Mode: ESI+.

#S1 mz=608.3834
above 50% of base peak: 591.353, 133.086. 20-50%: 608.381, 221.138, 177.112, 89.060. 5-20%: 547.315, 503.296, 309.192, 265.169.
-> Composition C26H58NO14+; not identified further. Confidence 1.00. RT 13.3 min.
Assigned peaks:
89.060: C4H9O2+
133.086: C6H13O3+
177.112: C8H17O4+
221.138: C10H21O5+
309.192: C14H29O7+
608.381: precursor

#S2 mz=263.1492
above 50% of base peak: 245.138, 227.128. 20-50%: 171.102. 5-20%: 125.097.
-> C12H23O6+; most likely C12H22O6 as [M+H]+. No structure assigned. Likely class: Hydroxy acids and derivatives. Confidence 0.95. RT 13.3 min.
Assigned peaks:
125.097: C8H13O+
171.102: C9H15O3+ (loss of C3H8O3)
227.128: C12H19O4+ (loss of 2 H2O)
245.138: C12H21O5+ (loss of H2O)

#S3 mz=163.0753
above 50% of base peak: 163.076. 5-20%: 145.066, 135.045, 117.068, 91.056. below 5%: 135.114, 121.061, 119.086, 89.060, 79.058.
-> Composition C10H11O2+; not identified further. Confidence 1.00. RT 12.7 min.
Assigned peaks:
91.056: C7H7+ (loss of C3H4O2)
119.086: C9H11+ (loss of CO2)
135.045: C8H7O2+ (loss of C2H4)
145.066: C10H9O+ (loss of H2O)
163.076: precursor

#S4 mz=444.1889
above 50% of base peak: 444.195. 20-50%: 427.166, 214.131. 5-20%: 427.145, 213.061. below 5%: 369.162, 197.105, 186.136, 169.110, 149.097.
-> C18H30N5O6S+; most likely C18H29N5O6S as [M+H]+. No structure assigned. Confidence 0.97. RT 13.3 min.
Assigned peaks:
149.097: C10H13O+
186.136: C7H16N5O+
197.105: C8H13N4O2+
214.131: C8H16N5O2+
369.162: C16H25N4O4S+ (loss of C2H5NO2)
427.166: C18H27N4O6S+ (loss of NH3)
444.195: precursor

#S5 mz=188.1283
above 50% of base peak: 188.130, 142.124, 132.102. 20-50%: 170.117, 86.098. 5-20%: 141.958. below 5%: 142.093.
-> C9H18NO3+; most likely C9H17NO3 as [M+H]+. No structure assigned. Confidence 0.99. RT 13.0 min.
Assigned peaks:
86.098: C5H12N+
132.102: C6H14NO2+ (loss of C3H4O)
142.124: C8H16NO+ (loss of CH2O2)
170.117: C9H16NO2+ (loss of H2O)
188.130: precursor

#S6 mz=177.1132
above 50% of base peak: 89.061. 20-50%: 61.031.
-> Composition C8H17O4+; not identified further. Confidence 1.00. RT 13.8 min.
Assigned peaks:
89.061: C4H9O2+ (loss of C4H8O2)

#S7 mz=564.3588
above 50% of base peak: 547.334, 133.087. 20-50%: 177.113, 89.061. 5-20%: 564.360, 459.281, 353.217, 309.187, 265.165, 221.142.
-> C24H50O13, [M+NH4]+: dodecaethylene glycol or an isomer (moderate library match). OCCOCCOCCOCCOCCOCCOCCOCCOCCOCCOCCOCCO. RT 13.0 min.
Assigned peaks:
89.061: C4H9O2+
133.087: C6H13O3+
177.113: C8H17O4+
265.165: C12H25O6+
309.187: C21H25O2+
547.334: C24H51O13+ (loss of NH3)
564.360: precursor

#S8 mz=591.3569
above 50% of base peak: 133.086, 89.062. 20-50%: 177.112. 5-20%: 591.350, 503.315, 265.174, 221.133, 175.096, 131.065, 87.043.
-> [M+H]+ of C26H54O14: HO-PEG13-OH, OCCOCCOCCOCCOCCOCCOCCOCCOCCOCCOCCOCCOCCO. Confidence 0.94. RT 13.3 min.
Assigned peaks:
87.043: C4H7O2+
133.086: C6H13O3+
175.096: C8H15O4+
177.112: C8H17O4+
221.133: C17H17+
Structure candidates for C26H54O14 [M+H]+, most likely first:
HO-PEG13-OH, OCCOCCOCCOCCOCCOCCOCCOCCOCCOCCOCCOCCOCCO, p=94%
none of these, p=6%

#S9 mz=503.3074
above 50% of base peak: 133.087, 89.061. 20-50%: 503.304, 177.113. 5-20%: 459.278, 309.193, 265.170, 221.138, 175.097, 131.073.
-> Putatively undecaethylene glycol (C22H46O12, [M+H]+): OCCOCCOCCOCCOCCOCCOCCOCCOCCOCCOCCO. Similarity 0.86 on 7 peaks. RT 12.8 min.
Assigned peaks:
89.061: C4H9O2+
133.087: C6H13O3+
175.097: C8H15O4+
177.113: C8H17O4+
221.138: C10H21O5+
503.304: precursor

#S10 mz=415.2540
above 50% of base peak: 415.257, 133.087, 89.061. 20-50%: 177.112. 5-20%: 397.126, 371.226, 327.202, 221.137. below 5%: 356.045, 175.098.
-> [M+H]+ of Nonaethylene glycol (C18H38O10); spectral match. OCCOCCOCCOCCOCCOCCOCCOCCOCCO. RT 12.2 min.
Assigned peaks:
89.061: C4H9O2+
133.087: C6H13O3+
175.098: C8H15O4+
177.112: C8H17O4+
327.202: C14H31O8+ (loss of C4H8O2)
371.226: C16H35O9+ (loss of C2H4O)
415.257: precursor

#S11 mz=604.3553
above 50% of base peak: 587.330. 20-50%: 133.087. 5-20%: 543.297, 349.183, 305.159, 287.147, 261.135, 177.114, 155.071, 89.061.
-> C26H54NO14+; most likely C26H50O14 as [M+NH4]+. No structure assigned. Confidence 0.95. RT 13.0 min.
Assigned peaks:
89.061: C4H9O2+
133.087: C6H13O3+
155.071: C8H11O3+
177.114: C8H17O4+
261.135: C12H21O6+
287.147: C14H23O6+
305.159: C14H25O7+
587.330: C26H51O14+ (loss of NH3)

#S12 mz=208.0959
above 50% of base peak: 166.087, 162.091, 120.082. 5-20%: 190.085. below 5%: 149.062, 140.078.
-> Neutral formula C11H13NO3 ([M+H]+); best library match N-acetylphenylalanine, SMILES CC(=O)NC(Cc1ccccc1)C(=O)O. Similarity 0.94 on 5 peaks. RT 12.8 min.
Assigned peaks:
120.082: C8H10N+ phenylalanine immonium
149.062: C9H9O2+ (loss of C2H5NO)
162.091: C10H12NO+ (loss of CH2O2)
166.087: C9H12NO2+ (loss of C2H2O)

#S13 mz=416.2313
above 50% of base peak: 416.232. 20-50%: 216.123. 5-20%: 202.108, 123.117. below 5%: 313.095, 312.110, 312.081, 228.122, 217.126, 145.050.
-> C20H34NO8+; most likely C20H33NO8 as [M+H]+. No structure assigned. Confidence 0.92. RT 13.1 min.
Assigned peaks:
123.117: C9H15+
145.050: C6H9O4+
202.108: C9H16NO4+
216.123: C10H18NO4+
228.122: C11H18NO4+
416.232: precursor
Structure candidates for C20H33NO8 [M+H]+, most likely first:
COC(=O)CCC(=O)OCCN1C(C)(C)CC(OC(=O)CCC(=O)O)CC1(C)C (in silico), p=17%
none of these, p=83%

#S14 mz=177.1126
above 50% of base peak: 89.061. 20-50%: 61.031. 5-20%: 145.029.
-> Composition C8H17O4+; not identified further. Possibly formed in the source. Confidence 1.00. RT 13.1 min.
Assigned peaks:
89.061: C4H9O2+ (loss of C4H8O2)

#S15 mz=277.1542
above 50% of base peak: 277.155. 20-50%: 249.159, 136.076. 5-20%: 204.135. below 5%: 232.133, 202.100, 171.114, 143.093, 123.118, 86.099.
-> Composition C15H21N2O3+; not identified further. Confidence 1.00. RT 12.4 min.
Assigned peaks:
123.118: C9H15+
136.076: C8H10NO+
171.114: C8H15N2O2+
232.133: C14H18NO2+ (loss of CH3NO)
249.159: C14H21N2O2+ (loss of CO)
277.155: precursor

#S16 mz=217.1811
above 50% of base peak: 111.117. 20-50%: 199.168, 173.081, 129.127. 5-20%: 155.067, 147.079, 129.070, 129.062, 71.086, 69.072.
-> C12H25O3+; most likely C12H24O3 as [M+H]+. No structure assigned. Confidence 0.94. RT 13.1 min.
Assigned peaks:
69.072: C5H9+
71.086: C5H11+
111.117: C8H15+
129.127: C8H17O+ (loss of C4H8O2)
Structure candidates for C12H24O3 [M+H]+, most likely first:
CC(C)C(=O)OCC(C)(C)C(O)C(C)C, p=20%
3-hydroxy-2,4,4-trimethylpentyl 2-methylpropanoate, CC(C)C(=O)OCC(C)C(O)C(C)(C)C, p=3%
Propanoic acid, 2-methyl-, 2-ethyl-3-hydroxyhexyl ester, CCCC(O)C(CC)COC(=O)C(C)C, p=3%
none of these, p=74%

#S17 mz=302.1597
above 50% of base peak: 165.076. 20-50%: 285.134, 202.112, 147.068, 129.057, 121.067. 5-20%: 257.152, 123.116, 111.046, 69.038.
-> Composition C14H24NO6+; not identified further. Confidence 0.98. RT 12.6 min.
Assigned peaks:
121.067: C8H9O+
123.116: C9H15+
165.076: C6H13O5+
285.134: C14H21O6+ (loss of NH3)

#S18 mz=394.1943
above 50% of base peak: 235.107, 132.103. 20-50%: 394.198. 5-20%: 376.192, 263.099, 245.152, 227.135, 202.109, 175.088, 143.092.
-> C19H28N3O6+; most likely C19H27N3O6 as [M+H]+. No structure assigned. Confidence 0.93. RT 13.7 min.
Assigned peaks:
132.103: C6H14NO2+
175.088: C10H11N2O+
202.109: C9H16NO4+
235.107: C12H15N2O3+
245.152: C11H21N2O4+
394.198: precursor
Structure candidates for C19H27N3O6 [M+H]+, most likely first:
Asp-Phe-Leu, CC(C)CC(NC(=O)C(Cc1ccccc1)NC(=O)C(N)CC(=O)O)C(=O)O, p=6%
Asp-Phe-Ile, CCC(C)C(NC(=O)C(Cc1ccccc1)NC(=O)C(N)CC(=O)O)C(=O)O, p=6%
none of these, p=88%

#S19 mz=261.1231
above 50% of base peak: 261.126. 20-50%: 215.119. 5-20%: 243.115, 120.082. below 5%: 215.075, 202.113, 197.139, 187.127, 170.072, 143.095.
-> C14H17N2O3+; most likely C14H16N2O3 as [M+H]+. No structure assigned. Confidence 0.81. RT 12.6 min.
Assigned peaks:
120.082: C8H10N+
215.119: C13H15N2O+ (loss of CH2O2)
243.115: C14H15N2O2+ (loss of H2O)
261.126: precursor
Structure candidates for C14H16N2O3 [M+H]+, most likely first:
O=C(NC(Cc1ccccc1)C(=O)O)C1=NCCC1 (in silico), p=7%
C#CCNCC(=O)NC(Cc1ccccc1)C(=O)O, p=7%
none of these, p=86%

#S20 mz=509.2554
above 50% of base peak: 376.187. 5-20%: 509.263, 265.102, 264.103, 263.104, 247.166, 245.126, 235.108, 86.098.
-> C24H37N4O8+; most likely C24H36N4O8 as [M+H]+. No structure assigned. Confidence 0.92. RT 13.4 min.
Assigned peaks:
86.098: C5H12N+
235.108: C12H15N2O3+
245.126: C9H17N4O4+
247.166: C11H23N2O4+
263.104: C13H15N2O4+
264.103: C17H14NO2+
376.187: C19H26N3O5+
509.263: precursor

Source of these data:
Instrument: TripleTOF 5600
Study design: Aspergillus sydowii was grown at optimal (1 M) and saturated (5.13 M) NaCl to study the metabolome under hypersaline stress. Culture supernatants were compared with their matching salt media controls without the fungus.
Run type: pooled QC
Method: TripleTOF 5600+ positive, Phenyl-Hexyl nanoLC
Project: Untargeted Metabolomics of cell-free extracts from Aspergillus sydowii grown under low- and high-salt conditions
